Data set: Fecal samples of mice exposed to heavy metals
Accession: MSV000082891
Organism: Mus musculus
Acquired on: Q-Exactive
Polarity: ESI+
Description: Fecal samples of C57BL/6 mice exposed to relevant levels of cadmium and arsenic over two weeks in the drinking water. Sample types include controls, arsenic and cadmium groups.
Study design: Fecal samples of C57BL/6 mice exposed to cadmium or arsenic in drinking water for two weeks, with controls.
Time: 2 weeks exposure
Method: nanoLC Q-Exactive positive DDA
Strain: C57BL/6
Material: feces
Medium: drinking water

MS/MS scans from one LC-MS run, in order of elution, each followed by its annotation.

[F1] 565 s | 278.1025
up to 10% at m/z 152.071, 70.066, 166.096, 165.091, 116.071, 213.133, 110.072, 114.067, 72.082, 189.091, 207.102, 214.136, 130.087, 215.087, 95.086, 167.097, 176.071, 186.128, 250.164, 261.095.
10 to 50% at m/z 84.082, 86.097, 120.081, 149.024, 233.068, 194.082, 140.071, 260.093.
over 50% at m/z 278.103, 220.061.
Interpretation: Ion formula C14H16NO5+; adduct and structure open. (p = 0.97).
Annotated peaks: 70.066 C4H8N+; 72.082 C4H10N+; 84.082 C5H10N+; 95.086 C7H11+; 116.071 C5H10NO2+; 120.081 C8H10N+; 130.087 C6H12NO2+; 140.071 C7H10NO2+; 149.024 C8H5O3+; 152.071 C8H10NO2+; 165.091 C10H13O2+; 176.071 C10H10NO2+; 189.091 C12H13O2+; 194.082 C10H12NO3+; 207.102 C12H15O3+; 220.061 C11H10NO4+; 233.068 C12H11NO4+•; 260.093 C14H14NO4+; 278.103 C14H16NO5+ precursor

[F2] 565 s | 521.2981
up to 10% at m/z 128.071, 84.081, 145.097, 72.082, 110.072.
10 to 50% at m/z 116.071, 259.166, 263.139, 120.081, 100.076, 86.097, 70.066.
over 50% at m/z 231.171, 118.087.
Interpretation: Ion formula C26H41N4O7+; adduct and structure open. (p = 0.99).
Annotated peaks: 70.066 C4H8N+; 72.082 C4H10N+; 84.081 C5H10N+; 86.097 C5H12N+; 100.076 C5H10NO+; 110.072 C5H8N3+; 116.071 C5H10NO2+; 118.087 C5H12NO2+; 120.081 C8H10N+; 128.071 C6H10NO2+; 145.097 C6H13N2O2+; 231.171 C11H23N2O3+; 259.166 C12H23N2O4+; 263.139 C14H19N2O3+

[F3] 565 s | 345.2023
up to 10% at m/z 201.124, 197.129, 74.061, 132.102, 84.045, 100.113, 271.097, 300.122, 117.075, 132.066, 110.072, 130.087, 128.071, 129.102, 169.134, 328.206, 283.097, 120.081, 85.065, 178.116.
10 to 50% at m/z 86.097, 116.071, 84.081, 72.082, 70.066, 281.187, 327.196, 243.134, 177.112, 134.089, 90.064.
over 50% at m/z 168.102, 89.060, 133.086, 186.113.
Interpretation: Ion C16H29N2O6+, likely [M+H]+ of C16H28N2O6; structure open. (p = 0.99).
Annotated peaks: 70.066 C4H8N+; 72.082 C4H10N+; 74.061 C3H8NO+; 84.045 C4H6NO+; 84.081 C5H10N+; 85.065 C5H9O+; 86.097 C5H12N+; 89.060 C4H9O2+; 100.113 C6H14N+; 116.071 C5H10NO2+; 120.081 C8H10N+; 128.071 C6H10NO2+; 129.102 C6H13N2O+; 130.087 C6H12NO2+; 132.066 C5H10NO3+; 132.102 C6H14NO2+; 133.086 C6H13O3+; 168.102 C9H14NO2+; 169.134 C9H17N2O+; 177.112 C8H17O4+; 186.113 C9H16NO3+; 197.129 C10H17N2O2+; 201.124 C9H17N2O3+; 243.134 C11H19N2O4+; 281.187 C15H25N2O3+

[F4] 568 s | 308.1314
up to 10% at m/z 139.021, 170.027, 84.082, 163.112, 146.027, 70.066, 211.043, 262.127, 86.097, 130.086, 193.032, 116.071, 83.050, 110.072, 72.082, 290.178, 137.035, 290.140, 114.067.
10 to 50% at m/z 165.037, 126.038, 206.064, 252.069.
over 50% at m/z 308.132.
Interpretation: Best formula C16H21NO3S as [M+H]+; not identified further.
Annotated peaks: 70.066 C4H8N+; 72.082 C4H10N+; 83.050 C5H7O+; 84.082 C5H10N+; 86.097 C5H12N+; 116.071 C5H10NO2+; 126.038 C6H8NS+; 130.086 C6H12NO2+; 139.021 C7H7OS+; 146.027 C5H8NO2S+; 163.112 C11H15O+; 165.037 C9H9OS+; 170.027 C7H8NO2S+; 193.032 C10H9O2S+; 206.064 C11H12NOS+; 211.043 C10H11O3S+; 252.069 C12H14NO3S+; 262.127 C15H20NOS+; 308.132 C16H22NO3S+ precursor

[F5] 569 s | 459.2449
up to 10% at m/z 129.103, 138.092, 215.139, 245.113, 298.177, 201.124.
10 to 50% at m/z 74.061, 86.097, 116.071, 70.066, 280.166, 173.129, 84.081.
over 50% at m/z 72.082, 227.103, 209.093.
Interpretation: Ion C20H35N4O8+, likely [M+H]+ of C20H34N4O8; structure open. (p = 0.97).
Structure candidates for C20H34N4O8 [M+H]+, most likely first: CC(=O)NC(C(=O)NC(C(=O)NC(C(=O)N1CCCC1C(=O)O)C(C)C)C(C)O)C(C)O (in silico) 0.18; not listed 0.82
Annotated peaks: 70.066 C4H8N+; 72.082 C4H10N+; 74.061 C3H8NO+; 84.081 C5H10N+; 86.097 C5H12N+; 116.071 C5H10NO2+; 129.103 C6H13N2O+; 138.092 C8H12NO+; 173.129 C8H17N2O2+; 201.124 C9H17N2O3+; 209.093 C10H13N2O3+; 215.139 C10H19N2O3+; 227.103 C10H15N2O4+; 245.113 C10H17N2O5+; 280.166 C14H22N3O3+; 298.177 C14H24N3O4+

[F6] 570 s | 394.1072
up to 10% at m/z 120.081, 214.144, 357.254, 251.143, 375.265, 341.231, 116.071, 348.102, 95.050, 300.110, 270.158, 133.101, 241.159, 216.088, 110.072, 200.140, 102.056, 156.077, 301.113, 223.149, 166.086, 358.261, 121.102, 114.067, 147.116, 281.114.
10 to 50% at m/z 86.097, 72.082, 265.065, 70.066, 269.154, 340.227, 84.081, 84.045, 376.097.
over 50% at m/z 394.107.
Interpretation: Best ion formula, uncertain: C17H20N3O6S+. (p = 0.56).
Annotated peaks: 70.066 C4H8N+; 72.082 C4H10N+; 84.045 C4H6NO+; 84.081 C5H10N+; 86.097 C5H12N+; 95.050 C6H7O+; 102.056 C4H8NO2+; 110.072 C5H8N3+; 114.067 C4H8N3O+; 116.071 C5H10NO2+; 120.081 C8H10N+; 121.102 C9H13+; 133.101 C10H13+; 156.077 C6H10N3O2+; 166.086 C9H12NO2+; 216.088 C9H14NO5+; 241.159 C15H19N3+•; 251.143 C16H17N3+•; 265.065 C12H13N2O3S+; 269.154 C16H19N3O+•; 281.114 C13H17N2O5+; 348.102 C16H18N3O4S+; 376.097 C17H18N3O5S+; 394.107 C17H20N3O6S+ precursor

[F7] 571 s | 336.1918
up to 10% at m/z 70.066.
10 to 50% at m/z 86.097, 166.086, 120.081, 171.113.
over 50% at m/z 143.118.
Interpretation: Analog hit: H-Leu-Phe-OH | CC(C)CC(N)C(=O)NC(Cc1ccccc1)C(=O)O | [M+H]+ | delta +57.0215 | +C2H3NO. That gives C17H25N3O4 ([M+H]+). The scaffold is a hypothesis.
Annotated peaks: 70.066 C4H8N+; 86.097 C5H12N+; 120.081 C8H10N+; 143.118 C7H15N2O+; 166.086 C9H12NO2+

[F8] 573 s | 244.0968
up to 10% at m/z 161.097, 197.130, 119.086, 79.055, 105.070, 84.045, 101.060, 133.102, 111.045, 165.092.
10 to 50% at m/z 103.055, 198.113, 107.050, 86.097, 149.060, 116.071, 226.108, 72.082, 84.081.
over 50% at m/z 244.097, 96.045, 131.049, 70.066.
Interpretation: Ion formula C14H14NO3+; adduct and structure open. (p = 0.99).
Structure candidates for C14H14NO3 [M]+, most likely first: 2-(3-hydroxypyridin-1-ium-1-yl)-3-phenylpropanoate, O=C(O)C(Cc1ccccc1)[n+]1cccc(O)c1 0.11; not listed 0.89
Annotated peaks: 70.066 C4H8N+; 79.055 C6H7+; 84.045 C4H6NO+; 96.045 C5H6NO+; 101.060 C5H9O2+; 103.055 C8H7+; 105.070 C8H9+; 107.050 C7H7O+; 111.045 C6H7O2+; 119.086 C9H11+; 131.049 C9H7O+; 149.060 C9H9O2+; 161.097 C11H13O+; 244.097 C14H14NO3+ precursor

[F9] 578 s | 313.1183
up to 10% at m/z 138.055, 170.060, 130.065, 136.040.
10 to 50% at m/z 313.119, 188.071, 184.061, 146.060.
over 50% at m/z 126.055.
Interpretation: Ion C17H17N2O4+, likely [M+H]+ of C17H16N2O4; structure open. (p = 1.00).
Structure candidates for C17H16N2O4 [M+H]+, most likely first: Calipyridone C, Cc1cc(O)cc(=O)n1C(Cc1c[nH]c2ccccc12)C(=O)O 0.50; 2-(2,6-dihydroxyanilino)-3-(1H-indol-3-yl)propanoic acid, O=C(O)C(Cc1c[nH]c2ccccc12)Nc1c(O)cccc1O 0.03; not listed 0.47
Annotated peaks: 126.055 C6H8NO2+; 130.065 C9H8N+; 136.040 C7H6NO2+; 138.055 C7H8NO2+; 146.060 C9H8NO+; 170.060 C11H8NO+; 184.061 C8H10NO4+; 188.071 C11H10NO2+; 313.119 C17H17N2O4+ precursor

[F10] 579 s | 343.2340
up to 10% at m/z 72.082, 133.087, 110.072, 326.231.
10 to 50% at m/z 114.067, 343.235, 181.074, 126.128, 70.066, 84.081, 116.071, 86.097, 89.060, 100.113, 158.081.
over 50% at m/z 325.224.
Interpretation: Best ion formula, uncertain: C16H31N4O4+. (p = 0.78).
Structure candidates for C16H30N4O4 [M+H]+, most likely first: Pro-Lys-Val, CC(C)C(NC(=O)C(CCCCN)NC(=O)C1CCCN1)C(=O)O 0.14; Val-Lys-Pro, CC(C)C(N)C(=O)NC(CCCCN)C(=O)N1CCCC1C(=O)O 0.04; Lys-Val-Pro, CC(C)C(NC(=O)C(N)CCCCN)C(=O)N1CCCC1C(=O)O 0.04; not listed 0.78
Annotated peaks: 70.066 C4H8N+; 72.082 C4H10N+; 84.081 C5H10N+; 86.097 C5H12N+; 100.113 C6H14N+; 110.072 C5H8N3+; 114.067 C4H8N3O+; 126.128 C8H16N+; 158.081 C7H12NO3+; 325.224 C16H29N4O3+; 343.235 C16H31N4O4+ precursor

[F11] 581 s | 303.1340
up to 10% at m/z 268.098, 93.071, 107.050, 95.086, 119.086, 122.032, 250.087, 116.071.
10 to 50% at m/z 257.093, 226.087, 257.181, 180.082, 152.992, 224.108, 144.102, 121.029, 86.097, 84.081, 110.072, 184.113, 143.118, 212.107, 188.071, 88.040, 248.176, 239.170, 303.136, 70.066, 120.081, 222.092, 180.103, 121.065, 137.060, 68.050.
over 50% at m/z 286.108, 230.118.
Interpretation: Ion formula C16H19N2O4+; adduct and structure open. (p = 0.91).
Annotated peaks: 68.050 C4H6N+; 70.066 C4H8N+; 84.081 C5H10N+; 86.097 C5H12N+; 88.040 C3H6NO2+; 93.071 C7H9+; 95.086 C7H11+; 107.050 C7H7O+; 116.071 C5H10NO2+; 119.086 C9H11+; 120.081 C8H10N+; 121.029 C7H5O2+; 121.065 C8H9O+; 137.060 C8H9O2+; 144.102 C7H14NO2+; 180.082 C13H10N+; 180.103 C10H14NO2+; 184.113 C13H14N+; 188.071 C11H10NO2+; 212.107 C14H14NO+; 222.092 C15H12NO+; 224.108 C15H14NO+; 226.087 C14H12NO2+; 230.118 C14H16NO2+; 250.087 C16H12NO2+; 257.093 C14H13N2O3+; 268.098 C16H14NO3+; 286.108 C16H16NO4+; 303.136 C16H19N2O4+ precursor

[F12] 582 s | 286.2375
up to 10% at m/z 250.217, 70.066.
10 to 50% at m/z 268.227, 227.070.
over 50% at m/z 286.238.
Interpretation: Ion C16H32NO3+, likely [M+H]+ of C16H31NO3; structure open. (p = 0.91).
Structure candidates for C16H31NO3 [M+H]+, most likely first: CC1NC(CCCCCCCCCC(=O)O)CCC1O (in silico) 0.14; not listed 0.86
Annotated peaks: 70.066 C4H8N+; 250.217 C16H28NO+; 268.227 C16H30NO2+; 286.238 C16H32NO3+ precursor

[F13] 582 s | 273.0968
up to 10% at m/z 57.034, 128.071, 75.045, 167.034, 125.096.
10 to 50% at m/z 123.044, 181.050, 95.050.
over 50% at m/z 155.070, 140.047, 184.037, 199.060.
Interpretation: Ion C12H17O7+, likely [M+H]+ of C12H16O7; structure open. (p = 0.98).
Structure candidates for C12H16O7 [M+H]+, most likely first: COc1cc(C(=O)O)cc(OC)c1OCC(O)CO (in silico) 0.13; 2,3-dihydroxypropyl 4-hydroxy-3,5-dimethoxybenzoate, COc1cc(C(=O)OCC(O)CO)cc(OC)c1O 0.10; COc1cc(C(=O)OC(CO)CO)cc(OC)c1O 0.10; COc1cc(C(=O)O)cc(OC)c1OC(CO)CO (in silico) 0.03; not listed 0.64
Annotated peaks: 57.034 C3H5O+; 75.045 C3H7O2+; 95.050 C6H7O+; 123.044 C7H7O2+; 125.096 C8H13O+; 140.047 C7H8O3+•; 155.070 C8H11O3+; 167.034 C8H7O4+; 181.050 C9H9O4+; 184.037 C8H8O5+•; 199.060 C9H11O5+

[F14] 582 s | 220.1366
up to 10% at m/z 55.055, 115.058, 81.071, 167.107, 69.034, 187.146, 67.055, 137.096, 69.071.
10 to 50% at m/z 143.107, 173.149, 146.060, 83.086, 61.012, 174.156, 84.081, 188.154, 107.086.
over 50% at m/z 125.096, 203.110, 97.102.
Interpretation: Ion formula C10H22NO2S+; adduct and structure open. (p = 0.96).
Annotated peaks: 55.055 C4H7+; 61.012 C2H5S+; 67.055 C5H7+; 69.034 C4H5O+; 69.071 C5H9+; 81.071 C6H9+; 83.086 C6H11+; 84.081 C5H10N+; 97.102 C7H13+; 107.086 C8H11+; 115.058 C6H11S+; 125.096 C8H13O+; 137.096 C9H13O+; 143.107 C8H15O2+; 203.110 C10H19O2S+

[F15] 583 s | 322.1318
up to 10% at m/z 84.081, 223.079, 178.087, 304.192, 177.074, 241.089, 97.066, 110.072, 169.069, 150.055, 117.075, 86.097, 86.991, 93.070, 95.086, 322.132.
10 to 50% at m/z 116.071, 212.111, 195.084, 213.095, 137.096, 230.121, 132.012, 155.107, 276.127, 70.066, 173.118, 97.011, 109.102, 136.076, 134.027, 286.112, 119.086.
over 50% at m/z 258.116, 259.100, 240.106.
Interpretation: Ion C13H24NO6S+, likely [M+H]+ of C13H23NO6S; structure open. (p = 0.97).
Annotated peaks: 70.066 C4H8N+; 84.081 C5H10N+; 86.097 C5H12N+; 86.991 C3H3OS+; 93.070 C7H9+; 95.086 C7H11+; 97.011 C5H5S+; 97.066 C6H9O+; 109.102 C8H13+; 116.071 C5H10NO2+; 119.086 C9H11+; 132.012 C4H6NO2S+; 134.027 C4H8NO2S+; 136.076 C8H10NO+; 137.096 C9H13O+; 150.055 C8H8NO2+; 155.107 C9H15O2+; 169.069 C9H13OS+; 173.118 C9H17O3+; 177.074 C11H13S+; 178.087 C10H12NO2+; 195.084 C11H15OS+; 212.111 C11H18NOS+; 213.095 C11H17O2S+; 223.079 C12H15O2S+; 230.121 C11H20NO2S+; 240.106 C12H18NO2S+; 241.089 C12H17O3S+; 258.116 C12H20NO3S+; 259.100 C12H19O4S+; 276.127 C12H22NO4S+; 286.112 C13H20NO4S+; 322.132 C13H24NO6S+ precursor

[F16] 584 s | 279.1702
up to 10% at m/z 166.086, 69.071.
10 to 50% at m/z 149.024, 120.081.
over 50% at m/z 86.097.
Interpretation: Ion formula C15H23N2O3+; adduct and structure open. (p = 1.00).
Annotated peaks: 69.071 C5H9+; 86.097 C5H12N+; 120.081 C8H10N+; 149.024 C8H5O3+; 166.086 C9H12NO2+

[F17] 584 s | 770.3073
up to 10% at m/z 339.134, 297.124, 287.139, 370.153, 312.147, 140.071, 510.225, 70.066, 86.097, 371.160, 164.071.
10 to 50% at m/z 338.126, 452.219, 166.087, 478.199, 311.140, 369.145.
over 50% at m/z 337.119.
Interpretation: Unassigned.

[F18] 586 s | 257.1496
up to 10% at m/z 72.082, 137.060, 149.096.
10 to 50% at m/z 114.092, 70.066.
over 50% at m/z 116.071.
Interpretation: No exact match. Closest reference: Leucylproline, CC(C)CC(N)C(=O)N1CCCC1C(=O)O ([M+H]+ 229.1547), shifted by +27.9949 (+CO). Ion C12H21N2O4+, neutral C12H20N2O4. The link is tentative.
Annotated peaks: 70.066 C4H8N+; 72.082 C4H10N+; 114.092 C6H12NO+; 116.071 C5H10NO2+; 149.096 C10H13O+
